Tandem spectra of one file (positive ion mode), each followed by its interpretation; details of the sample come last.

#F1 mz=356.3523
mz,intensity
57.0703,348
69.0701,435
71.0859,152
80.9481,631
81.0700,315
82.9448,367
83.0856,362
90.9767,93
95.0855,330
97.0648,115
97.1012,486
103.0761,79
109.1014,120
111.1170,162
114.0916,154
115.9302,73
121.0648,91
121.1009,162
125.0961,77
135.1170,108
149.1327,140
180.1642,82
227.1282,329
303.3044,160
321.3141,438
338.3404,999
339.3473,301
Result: Peaks explained: 338.3404 C22H44NO+, 321.3141 C22H41O+, 97.1012 C7H13+, 83.0856 C6H11+, 69.0701 C5H9+, 57.0703 C4H9+. The ion is C22H46NO2+. Confidence 0.99. Elutes at 5.2 min.

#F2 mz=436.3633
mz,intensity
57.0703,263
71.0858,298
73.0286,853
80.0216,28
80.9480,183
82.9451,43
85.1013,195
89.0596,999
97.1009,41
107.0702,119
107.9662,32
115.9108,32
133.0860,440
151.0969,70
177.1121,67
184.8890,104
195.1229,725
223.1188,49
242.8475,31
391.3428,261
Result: C23H50NO6+; most likely C23H46O6 as [M+NH4]+. No structure assigned. Confidence 0.90. Elutes at 5.7 min.
Structure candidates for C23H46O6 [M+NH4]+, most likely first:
CCCCCCCCCCCCCCOCCOCCOCCOCCOC=O (in silico): 0.21
other: 0.79

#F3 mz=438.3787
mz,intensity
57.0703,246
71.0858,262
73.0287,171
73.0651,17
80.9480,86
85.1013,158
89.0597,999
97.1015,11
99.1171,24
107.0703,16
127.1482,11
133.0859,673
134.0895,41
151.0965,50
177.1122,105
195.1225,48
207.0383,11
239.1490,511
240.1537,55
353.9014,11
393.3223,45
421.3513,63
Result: C23H52NO6+; most likely C23H48O6 as [M+NH4]+. No structure assigned. Class: Organooxygen compounds. Confidence 0.98. Elutes at 5.1 min.
Structure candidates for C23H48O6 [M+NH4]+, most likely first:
2-[2-[2-[2-(2-tridecoxyethoxy)ethoxy]ethoxy]ethoxy]ethanol, CCCCCCCCCCCCCOCCOCCOCCOCCOCCO: 0.30
other: 0.70

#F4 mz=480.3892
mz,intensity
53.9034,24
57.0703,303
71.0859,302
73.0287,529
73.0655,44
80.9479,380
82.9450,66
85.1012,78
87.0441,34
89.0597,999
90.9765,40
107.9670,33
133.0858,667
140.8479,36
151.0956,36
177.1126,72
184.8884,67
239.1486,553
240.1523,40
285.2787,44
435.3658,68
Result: Fragments: 239.1486 C10H23O6+, 73.0287 C3H5O2+, 57.0703 C4H9+. C25H54NO7+; most likely C25H50O7 as [M+NH4]+. No structure assigned. Class: Carboxylic acids and derivatives. Confidence 0.94. Elutes at 5.7 min.
Structure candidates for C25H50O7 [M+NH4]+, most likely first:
CCCCCCCCCCCCCCOCCOCCOCCOCCOCCOC=O (in silico): 0.11
CCCCCCCCCCCCCOCCOCCOCCOCCOCCOC(C)=O: 0.05
other: 0.84

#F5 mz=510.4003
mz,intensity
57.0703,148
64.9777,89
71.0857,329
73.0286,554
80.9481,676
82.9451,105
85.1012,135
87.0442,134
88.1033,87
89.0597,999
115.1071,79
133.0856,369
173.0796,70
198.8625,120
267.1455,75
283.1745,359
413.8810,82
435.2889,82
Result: C26H56NO8+; most likely C26H52O8 as [M+NH4]+. No structure assigned. Confidence 0.93. Elutes at 5.5 min.
Structure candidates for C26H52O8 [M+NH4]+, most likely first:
CCCCCCCCCCCCCOCCOCCOCCOCCOCCOCCOC=O (in silico): 0.05
CCCCCCCCCCCCCC(=O)OCCOCCOCCOCCOCCOCCO: 0.05
other: 0.90

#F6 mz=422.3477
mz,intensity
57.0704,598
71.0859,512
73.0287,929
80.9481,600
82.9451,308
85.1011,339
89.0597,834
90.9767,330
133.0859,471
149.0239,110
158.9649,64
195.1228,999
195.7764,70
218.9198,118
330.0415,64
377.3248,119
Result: Fragment formulas: 377.3248 C21H45O5+, 195.1228 C8H19O5+, 85.1011 C6H13+, 73.0287 C3H5O2+, 71.0859 C5H11+, 57.0704 C4H9+. C22H48NO6+; most likely C22H44O6 as [M+NH4]+. No structure assigned. Confidence 0.93. Elutes at 5.4 min.

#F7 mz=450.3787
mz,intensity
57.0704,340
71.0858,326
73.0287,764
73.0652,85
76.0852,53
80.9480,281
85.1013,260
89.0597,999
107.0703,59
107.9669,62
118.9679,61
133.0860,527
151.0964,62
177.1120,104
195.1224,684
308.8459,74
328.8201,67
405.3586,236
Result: C24H52NO6+; most likely C24H48O6 as [M+NH4]+. No structure assigned. Class: Carboxylic acids and derivatives. Confidence 0.97. Elutes at 5.9 min.
Structure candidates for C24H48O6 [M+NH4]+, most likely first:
CCCCCCCCCCCCCCCOCCOCCOCCOCCOC=O (in silico): 0.20
other: 0.80

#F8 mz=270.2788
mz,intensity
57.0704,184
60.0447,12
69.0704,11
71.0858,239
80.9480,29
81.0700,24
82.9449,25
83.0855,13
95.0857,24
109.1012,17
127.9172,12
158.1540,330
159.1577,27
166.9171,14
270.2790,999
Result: Assigned ions: 158.1540 C9H20NO+, 109.1012 C8H13+, 95.0857 C7H11+, 81.0700 C6H9+, 71.0858 C5H11+, 57.0704 C4H9+. C17H36NO+; most likely C17H35NO as [M+H]+. No structure assigned. Confidence 0.96. Elutes at 5.4 min.
Structure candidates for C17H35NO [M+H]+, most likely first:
N,N-bis(2-ethylhexyl)formamide, CCCCC(CC)CN(C=O)CC(CC)CCCC: 0.28
N,N-dioctylformamide, CCCCCCCCN(C=O)CCCCCCCC: 0.06
N-octylnonanamide, CCCCCCCCNC(=O)CCCCCCCC: 0.04
other: 0.62

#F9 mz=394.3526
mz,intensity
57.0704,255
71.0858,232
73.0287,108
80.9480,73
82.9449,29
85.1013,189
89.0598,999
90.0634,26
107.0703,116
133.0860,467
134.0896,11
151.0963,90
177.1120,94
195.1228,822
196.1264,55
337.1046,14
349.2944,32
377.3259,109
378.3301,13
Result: C21H48NO5+; most likely C21H44O5 as [M+NH4]+. No structure assigned. Class: Organooxygen compounds. Confidence 0.99. Elutes at 5.1 min.
Structure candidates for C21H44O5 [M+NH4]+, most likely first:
2-[2-[2-(2-tridecoxyethoxy)ethoxy]ethoxy]ethanol, CCCCCCCCCCCCCOCCOCCOCCOCCO: 0.30
2-[2-[2-[2-(11-methyldodecoxy)ethoxy]ethoxy]ethoxy]ethanol, CC(C)CCCCCCCCCCOCCOCCOCCOCCO: 0.05
other: 0.65

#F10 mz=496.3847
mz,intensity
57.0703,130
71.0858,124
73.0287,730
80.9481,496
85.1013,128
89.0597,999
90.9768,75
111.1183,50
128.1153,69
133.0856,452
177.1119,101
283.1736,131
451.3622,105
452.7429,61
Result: C25H54NO8+; most likely C25H50O8 as [M+NH4]+. No structure assigned. Confidence 0.92. Elutes at 5.3 min.
Structure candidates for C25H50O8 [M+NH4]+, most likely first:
CCCCCCCCCCCCOCCOCCOCCOCCOCCOCCOC=O (in silico): 0.18
other: 0.82

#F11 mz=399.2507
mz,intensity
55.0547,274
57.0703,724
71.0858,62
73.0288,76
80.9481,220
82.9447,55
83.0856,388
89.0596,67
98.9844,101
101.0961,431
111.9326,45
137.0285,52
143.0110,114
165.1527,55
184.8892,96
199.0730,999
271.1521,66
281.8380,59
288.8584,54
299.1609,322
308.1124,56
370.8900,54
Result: Tri(butoxyethyl)phosphate, CCCCOCCOP(=O)(OCCOCCCC)OCCOCCCC or a close isomer (C18H39O7P, [M+H]+). Class: Organic phosphoric acids and derivatives. Confidence 0.93. Elutes at 5.9 min.
Structure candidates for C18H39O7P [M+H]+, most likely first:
Tri(butoxyethyl)phosphate, CCCCOCCOP(=O)(OCCOCCCC)OCCOCCCC: 0.47
other: 0.53

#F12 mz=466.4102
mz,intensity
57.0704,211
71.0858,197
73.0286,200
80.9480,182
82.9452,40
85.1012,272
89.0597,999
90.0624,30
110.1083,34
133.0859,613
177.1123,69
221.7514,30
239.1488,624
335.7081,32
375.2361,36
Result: Fragment formulas: 239.1488 C10H23O6+, 85.1012 C6H13+, 57.0704 C4H9+. C25H56NO6+; most likely C25H52O6 as [M+NH4]+. No structure assigned. Confidence 0.92. Elutes at 5.6 min.
Structure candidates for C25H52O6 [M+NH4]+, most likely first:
CCCCCCCCCCCCCCCOCCOCCOCCOCCOCCO: 0.53
other: 0.47

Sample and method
Source: Leptospira
Acquired on: Q Exactive
Preparation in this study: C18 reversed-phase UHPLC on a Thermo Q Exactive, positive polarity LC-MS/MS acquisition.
Method: C18 RP-UHPLC Q Exactive positive mode
Tags: Metabolomics, Leptospira
Repository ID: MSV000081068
